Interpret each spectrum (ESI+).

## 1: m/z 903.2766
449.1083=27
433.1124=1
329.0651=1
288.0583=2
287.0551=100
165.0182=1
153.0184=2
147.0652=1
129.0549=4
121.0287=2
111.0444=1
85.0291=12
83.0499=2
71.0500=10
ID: Level 2: C39H50O24 | [M+H]+ | CC1OC(OCC2OC(Oc3c(-c4ccc(O)cc4)oc4cc(OC5OC(CO)C(O)C(O)C5OC5OC(C)C(O)C(O)C5O)cc(O)c4c3=O)C(O)C(O)C2O)C(O)C(O)C1O Regioisomers cannot be ruled out by MS2. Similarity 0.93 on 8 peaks. CE 27.5.

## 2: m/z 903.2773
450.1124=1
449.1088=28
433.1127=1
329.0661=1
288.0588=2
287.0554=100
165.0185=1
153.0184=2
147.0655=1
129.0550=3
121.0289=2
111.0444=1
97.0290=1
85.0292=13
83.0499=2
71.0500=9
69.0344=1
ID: Assigned ions: 449.1088 C21H21O11+, 287.0554 C15H11O6+, 153.0184 C7H5O4+, 129.0550 C6H9O3+, 85.0292 C4H5O2+, 71.0500 C4H7O+. Level 2: C39H50O24 | [M+H]+ | CC1OC(OCC2OC(Oc3c(-c4ccc(O)cc4)oc4cc(OC5OC(CO)C(O)C(O)C5OC5OC(C)C(O)C(O)C5O)cc(O)c4c3=O)C(O)C(O)C2O)C(O)C(O)C1O A positional isomer or stereoisomer could give the same spectrum. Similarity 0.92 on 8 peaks. CE 27.5.

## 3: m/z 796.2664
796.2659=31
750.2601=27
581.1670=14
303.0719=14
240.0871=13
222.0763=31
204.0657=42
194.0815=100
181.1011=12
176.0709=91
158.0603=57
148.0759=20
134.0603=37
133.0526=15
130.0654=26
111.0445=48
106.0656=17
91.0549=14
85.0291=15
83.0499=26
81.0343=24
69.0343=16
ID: Composition C36H46NO19+; not identified further. CE 27.5.

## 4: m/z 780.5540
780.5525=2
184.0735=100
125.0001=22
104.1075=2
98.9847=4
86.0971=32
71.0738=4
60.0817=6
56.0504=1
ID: phosphatidylcholine; PC 36:5; C44H78NO8P; [M+H]+. CE 27.5.

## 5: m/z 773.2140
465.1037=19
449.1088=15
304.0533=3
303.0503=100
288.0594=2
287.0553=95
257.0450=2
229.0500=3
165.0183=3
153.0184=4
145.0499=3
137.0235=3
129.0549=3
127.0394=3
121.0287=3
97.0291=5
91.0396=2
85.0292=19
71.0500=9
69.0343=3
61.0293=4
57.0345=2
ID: Formula C33H40O21 ([M+H]+), rings plus double bonds: 14. No structure assigned. CE 27.5.

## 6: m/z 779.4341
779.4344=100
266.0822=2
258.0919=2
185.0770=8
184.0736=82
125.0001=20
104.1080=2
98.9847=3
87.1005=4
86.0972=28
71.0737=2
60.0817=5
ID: No confident match or formula. CE 27.5.

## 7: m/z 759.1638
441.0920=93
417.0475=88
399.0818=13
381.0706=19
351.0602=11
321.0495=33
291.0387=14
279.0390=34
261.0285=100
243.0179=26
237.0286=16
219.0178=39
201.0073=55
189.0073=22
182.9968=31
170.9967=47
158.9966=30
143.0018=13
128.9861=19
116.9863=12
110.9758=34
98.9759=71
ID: No confident match or formula. CE 27.5.

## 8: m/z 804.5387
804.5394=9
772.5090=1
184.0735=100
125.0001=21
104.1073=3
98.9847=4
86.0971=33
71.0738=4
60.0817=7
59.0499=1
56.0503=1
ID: No annotation. CE 27.5.

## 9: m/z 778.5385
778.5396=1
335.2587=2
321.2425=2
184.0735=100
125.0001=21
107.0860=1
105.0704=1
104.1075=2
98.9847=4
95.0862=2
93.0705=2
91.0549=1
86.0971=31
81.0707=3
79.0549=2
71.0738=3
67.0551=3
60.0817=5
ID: Level 3: PC 36:6 | C44H76NO8P | [M+H]+. CE 27.5.

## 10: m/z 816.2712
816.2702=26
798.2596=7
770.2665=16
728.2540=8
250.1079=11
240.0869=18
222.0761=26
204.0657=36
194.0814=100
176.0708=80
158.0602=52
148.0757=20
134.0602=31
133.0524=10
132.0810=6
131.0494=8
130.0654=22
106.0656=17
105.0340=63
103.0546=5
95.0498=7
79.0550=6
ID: Peaks explained: 194.0814 C10H12NO3+, 176.0708 C10H10NO2+. C39H46NO18+; most likely C39H45NO18 as [M+H]+. No structure assigned. CE 27.5.

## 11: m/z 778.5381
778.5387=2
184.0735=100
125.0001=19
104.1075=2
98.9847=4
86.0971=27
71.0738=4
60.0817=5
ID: Fragments are those of a phosphatidylcholine. Mass fits PC 36:6, C44H76NO8P, as [M+H]+. Only the total of carbons and double bonds is known. CE 27.5.

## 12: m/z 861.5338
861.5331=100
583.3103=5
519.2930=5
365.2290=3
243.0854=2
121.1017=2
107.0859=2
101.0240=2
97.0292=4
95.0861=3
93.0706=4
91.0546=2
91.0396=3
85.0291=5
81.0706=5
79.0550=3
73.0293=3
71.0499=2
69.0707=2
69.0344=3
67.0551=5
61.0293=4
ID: Peaks explained: 583.3103 C28H48NaO11+, 81.0706 C6H9+. C46H78NaO13+; most likely C46H78O13 as [M+Na]+. No structure assigned. CE 27.5.

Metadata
Species named by the depositors: Euonymus alatus
Mass spectrometer: Q Exactive
Dataset: Reference metabolome of Euonymus alatus, several tissues, redundant spectra removed
